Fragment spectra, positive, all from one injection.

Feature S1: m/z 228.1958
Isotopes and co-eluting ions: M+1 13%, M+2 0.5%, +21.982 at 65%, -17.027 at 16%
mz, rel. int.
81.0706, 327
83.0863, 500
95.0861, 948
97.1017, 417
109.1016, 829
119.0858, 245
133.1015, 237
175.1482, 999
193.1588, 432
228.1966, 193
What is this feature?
Ion formula C13H26NO2+; adduct and structure open. Likely class: Fatty Acyls. Elutes at 192 s. CE 25.

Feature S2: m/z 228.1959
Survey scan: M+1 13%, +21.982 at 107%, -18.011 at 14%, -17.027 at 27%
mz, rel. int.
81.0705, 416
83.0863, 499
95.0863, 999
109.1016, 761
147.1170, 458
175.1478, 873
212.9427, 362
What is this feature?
Ion formula C13H26NO2+; adduct and structure open. Elutes at 199 s. CE 25.

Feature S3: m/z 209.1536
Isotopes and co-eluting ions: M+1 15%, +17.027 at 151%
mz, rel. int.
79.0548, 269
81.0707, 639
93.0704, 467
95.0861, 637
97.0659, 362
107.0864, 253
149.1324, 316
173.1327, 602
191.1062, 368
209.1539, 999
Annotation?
Ion formula C13H21O2+; adduct and structure open. Elutes at 193 s. CE 25.

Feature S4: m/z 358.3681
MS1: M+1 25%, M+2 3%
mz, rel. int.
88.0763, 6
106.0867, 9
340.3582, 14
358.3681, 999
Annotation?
Ion formula C22H48NO2+; adduct and structure open. Elutes at 137 s. CE 25.

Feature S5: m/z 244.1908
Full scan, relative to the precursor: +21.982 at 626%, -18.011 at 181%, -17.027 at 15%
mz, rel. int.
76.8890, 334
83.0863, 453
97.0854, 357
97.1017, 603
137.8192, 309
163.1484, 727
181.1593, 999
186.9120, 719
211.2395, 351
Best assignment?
Ion formula C13H26NO3+; adduct and structure open. Elutes at 176 s. CE 25.

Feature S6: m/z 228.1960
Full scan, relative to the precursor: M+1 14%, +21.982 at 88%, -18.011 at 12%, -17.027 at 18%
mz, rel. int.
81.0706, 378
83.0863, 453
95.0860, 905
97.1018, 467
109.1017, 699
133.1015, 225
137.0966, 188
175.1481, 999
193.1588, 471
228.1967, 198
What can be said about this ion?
Ion formula C13H26NO2+; adduct and structure open. Likely class: Fatty Acyls. Elutes at 184 s. CE 25.

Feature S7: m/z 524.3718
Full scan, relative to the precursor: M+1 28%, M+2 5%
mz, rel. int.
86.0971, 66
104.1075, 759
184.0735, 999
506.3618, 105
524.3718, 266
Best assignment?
lysophosphatidylcholine; LPC 18:0; C26H54NO7P; [M+H]+. Elutes at 147 s. CE 25.

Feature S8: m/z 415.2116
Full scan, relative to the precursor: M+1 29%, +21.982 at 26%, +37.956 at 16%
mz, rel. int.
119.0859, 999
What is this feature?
Ion formula C24H31O6+; adduct and structure open. Elutes at 142 s. CE 25.
Possible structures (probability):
- Schizandrin, COc1cc2c(c(OC)c1OC)-c1c(cc(OC)c(OC)c1OC)CC(C)(O)C(C)C2 as [M+H-H2O]+ 0.27
- CCc1ccc(C2OC3COC(c4ccc(CC)cc4)OC3C(C(O)CO)O2)cc1 as [M+H]+ 0.04
- Dimethyldibenzylidene sorbitol, Cc1ccc(C2OC3COC(c4ccc(C)c(C)c4)OC3C(C(O)CO)O2)cc1C as [M+H]+ 0.03
- something else 0.66

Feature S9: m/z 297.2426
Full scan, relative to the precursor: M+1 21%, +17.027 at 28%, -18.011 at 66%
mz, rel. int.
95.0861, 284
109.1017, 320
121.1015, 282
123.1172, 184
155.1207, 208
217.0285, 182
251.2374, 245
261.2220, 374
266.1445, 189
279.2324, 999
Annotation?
Ion formula C18H33O3+; adduct and structure open. Elutes at 179 s. CE 25.

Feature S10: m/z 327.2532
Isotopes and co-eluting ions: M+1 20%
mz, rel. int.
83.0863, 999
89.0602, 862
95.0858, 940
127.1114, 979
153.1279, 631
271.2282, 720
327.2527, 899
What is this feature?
Ion formula C19H35O4+; adduct and structure open. Elutes at 170 s. CE 25.

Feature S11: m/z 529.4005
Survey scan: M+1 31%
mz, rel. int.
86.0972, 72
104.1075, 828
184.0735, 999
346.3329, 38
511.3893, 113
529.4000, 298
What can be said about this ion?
Precursor ion composition C32H53N2O4+; no structure assigned. Elutes at 132 s. CE 25.

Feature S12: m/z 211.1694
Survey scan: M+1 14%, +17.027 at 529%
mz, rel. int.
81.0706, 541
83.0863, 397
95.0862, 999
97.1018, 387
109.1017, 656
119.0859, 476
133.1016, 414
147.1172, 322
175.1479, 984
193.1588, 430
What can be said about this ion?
Ion formula C13H23O2+; adduct and structure open. Elutes at 179 s. CE 25.

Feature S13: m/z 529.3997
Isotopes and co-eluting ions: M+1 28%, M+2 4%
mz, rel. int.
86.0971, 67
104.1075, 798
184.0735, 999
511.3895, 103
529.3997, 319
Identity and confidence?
Precursor ion composition C32H53N2O4+; no structure assigned. Elutes at 124 s. CE 25.

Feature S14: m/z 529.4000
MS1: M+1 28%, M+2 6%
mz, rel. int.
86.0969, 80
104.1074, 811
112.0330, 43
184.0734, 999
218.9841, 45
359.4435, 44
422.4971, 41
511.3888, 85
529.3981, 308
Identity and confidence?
Formula only (level 4): ion C32H53N2O4+; adduct uncertain. Elutes at 153 s. CE 25.

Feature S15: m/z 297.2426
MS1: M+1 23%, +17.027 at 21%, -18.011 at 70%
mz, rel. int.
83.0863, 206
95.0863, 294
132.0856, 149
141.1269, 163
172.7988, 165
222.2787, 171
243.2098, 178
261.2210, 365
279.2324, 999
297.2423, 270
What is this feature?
C18H33O3+; most likely C18H32O3 as [M+H]+. No structure assigned. Elutes at 154 s. CE 25.

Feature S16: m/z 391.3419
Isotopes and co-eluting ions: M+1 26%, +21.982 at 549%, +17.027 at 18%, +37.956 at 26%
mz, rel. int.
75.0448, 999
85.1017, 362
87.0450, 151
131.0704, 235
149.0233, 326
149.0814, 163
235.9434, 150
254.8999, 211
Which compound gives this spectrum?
C22H47O5+; most likely C22H46O5 as [M+H]+. No structure assigned. Likely class: Glycerolipids. Elutes at 189 s. CE 25.
Possible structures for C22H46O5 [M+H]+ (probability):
- CC(C)CCCC(C)CCCC(C)CCCOCC(O)COCC(O)CO 0.22
- 3-(3-hexadecoxy-2-hydroxypropoxy)propane-1,2-diol, CCCCCCCCCCCCCCCCOCC(O)COCC(O)CO 0.16
- CCCCC(CC)COCC(O)COCC(O)COCC(CC)CCCC 0.07
- 1-(2-hydroxy-3-octoxypropoxy)-3-octoxypropan-2-ol, CCCCCCCCOCC(O)COCC(O)COCCCCCCCC 0.03
- something else 0.52

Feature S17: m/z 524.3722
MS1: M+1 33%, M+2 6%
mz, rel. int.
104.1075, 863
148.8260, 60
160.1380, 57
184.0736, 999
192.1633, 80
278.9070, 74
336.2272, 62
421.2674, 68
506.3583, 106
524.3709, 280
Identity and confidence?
LPC 18:0, C26H54NO7P, [M+H]+; lysophosphatidylcholine by its class-specific fragments. Elutes at 167 s. CE 25.

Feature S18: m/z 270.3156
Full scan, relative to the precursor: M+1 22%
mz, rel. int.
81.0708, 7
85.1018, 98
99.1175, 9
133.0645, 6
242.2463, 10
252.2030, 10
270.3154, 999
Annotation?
Ion formula C18H40N+; adduct and structure open. Likely class: Organonitrogen compounds. Elutes at 159 s. CE 25.

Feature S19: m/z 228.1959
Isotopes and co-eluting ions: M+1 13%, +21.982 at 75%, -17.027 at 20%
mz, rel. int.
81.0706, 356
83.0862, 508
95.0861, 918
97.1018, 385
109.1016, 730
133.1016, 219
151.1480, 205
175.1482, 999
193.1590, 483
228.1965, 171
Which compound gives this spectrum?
Ion formula C13H26NO2+; adduct and structure open. Elutes at 169 s. CE 25.

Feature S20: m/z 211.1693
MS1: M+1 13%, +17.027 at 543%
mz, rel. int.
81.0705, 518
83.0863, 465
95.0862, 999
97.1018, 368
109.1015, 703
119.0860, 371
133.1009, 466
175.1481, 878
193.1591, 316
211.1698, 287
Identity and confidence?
Ion formula C13H23O2+; adduct and structure open. Elutes at 187 s. CE 25.

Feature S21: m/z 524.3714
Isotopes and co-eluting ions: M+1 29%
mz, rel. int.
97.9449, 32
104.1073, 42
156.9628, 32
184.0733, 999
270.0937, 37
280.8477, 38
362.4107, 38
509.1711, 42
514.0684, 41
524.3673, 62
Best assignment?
[M+H]+ of LPC 18:0, C26H54NO7P (rule-based lipid annotation). Elutes at 140 s. CE 25.

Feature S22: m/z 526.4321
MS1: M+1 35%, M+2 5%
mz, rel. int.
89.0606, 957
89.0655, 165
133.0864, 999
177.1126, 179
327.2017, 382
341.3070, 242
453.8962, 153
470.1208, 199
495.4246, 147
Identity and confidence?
C27H60NO8+; most likely C27H56O8 as [M+NH4]+. No structure assigned. Likely class: Organooxygen compounds. Elutes at 128 s. CE 25.
Possible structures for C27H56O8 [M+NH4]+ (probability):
- CCCCCCCCCCCCCOCCOCCOCCOCCOCCOCCOCCO 0.19
- CCCCCCCCCCCC(C)OCCOCCOCCOCCOCCOCCOCCO (in silico) 0.10
- something else 0.71

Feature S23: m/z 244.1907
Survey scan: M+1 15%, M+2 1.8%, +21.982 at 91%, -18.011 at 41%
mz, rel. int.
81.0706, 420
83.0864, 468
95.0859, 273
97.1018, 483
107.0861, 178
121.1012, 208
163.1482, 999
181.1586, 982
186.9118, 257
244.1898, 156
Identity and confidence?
Ion formula C13H26NO3+; adduct and structure open. Elutes at 193 s. CE 25.

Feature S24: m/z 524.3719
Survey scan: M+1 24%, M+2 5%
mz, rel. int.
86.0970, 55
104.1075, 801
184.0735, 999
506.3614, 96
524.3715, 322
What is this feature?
Lipid: LPC 18:0 (C26H54NO7P, [M+H]+). Elutes at 160 s. CE 25.

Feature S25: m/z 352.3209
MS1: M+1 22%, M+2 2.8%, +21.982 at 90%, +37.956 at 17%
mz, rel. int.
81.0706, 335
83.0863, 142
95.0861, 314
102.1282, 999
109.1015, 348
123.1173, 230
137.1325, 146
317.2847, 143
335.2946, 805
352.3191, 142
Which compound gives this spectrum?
Ion formula C22H42NO2+; adduct and structure open. Elutes at 122 s. CE 25.

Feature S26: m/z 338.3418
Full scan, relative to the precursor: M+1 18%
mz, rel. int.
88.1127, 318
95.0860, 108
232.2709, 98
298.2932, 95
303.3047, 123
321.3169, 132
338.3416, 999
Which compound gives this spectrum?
Ion formula C22H44NO+; adduct and structure open. Elutes at 188 s. CE 25.

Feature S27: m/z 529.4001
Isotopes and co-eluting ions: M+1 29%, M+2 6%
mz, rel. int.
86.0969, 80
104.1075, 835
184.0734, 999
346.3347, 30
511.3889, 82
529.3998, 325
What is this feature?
Precursor ion composition C32H53N2O4+; no structure assigned. Elutes at 139 s. CE 25.

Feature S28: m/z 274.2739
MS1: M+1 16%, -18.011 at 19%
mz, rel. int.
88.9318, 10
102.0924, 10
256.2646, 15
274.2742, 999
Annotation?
Ion formula C16H36NO2+; adduct and structure open. Elutes at 124 s. CE 25.
Possible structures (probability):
- Palmitic acid, CCCCCCCCCCCCCCCC(=O)O as [M+NH4]+ 0.30
- Lauryldiethanolamine, CCCCCCCCCCCCN(CCO)CCO as [M+H]+ 0.07
- something else 0.63

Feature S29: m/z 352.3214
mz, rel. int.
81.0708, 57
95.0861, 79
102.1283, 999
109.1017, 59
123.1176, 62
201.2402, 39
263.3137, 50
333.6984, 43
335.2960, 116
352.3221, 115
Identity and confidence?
Ion formula C22H42NO2+; adduct and structure open. Elutes at 131 s. CE 25.

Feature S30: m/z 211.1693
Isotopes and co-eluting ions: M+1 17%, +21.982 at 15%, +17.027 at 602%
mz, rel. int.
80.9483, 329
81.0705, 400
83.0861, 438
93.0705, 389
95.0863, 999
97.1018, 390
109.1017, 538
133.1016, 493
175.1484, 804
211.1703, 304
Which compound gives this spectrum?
Ion formula C13H23O2+; adduct and structure open. Elutes at 196 s. CE 25.

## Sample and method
Species: Homo sapiens
Instrument: Thermo Q Exactive Orbitrap
Run details: extract: methanol-chloroform lipid extraction; method: positive ion mode; strain: RCC4; genotype: STBD1 knockdown (shSTBD1); material: renal cancer cells; medium: DMEM with 10% fetal bovine serum
Data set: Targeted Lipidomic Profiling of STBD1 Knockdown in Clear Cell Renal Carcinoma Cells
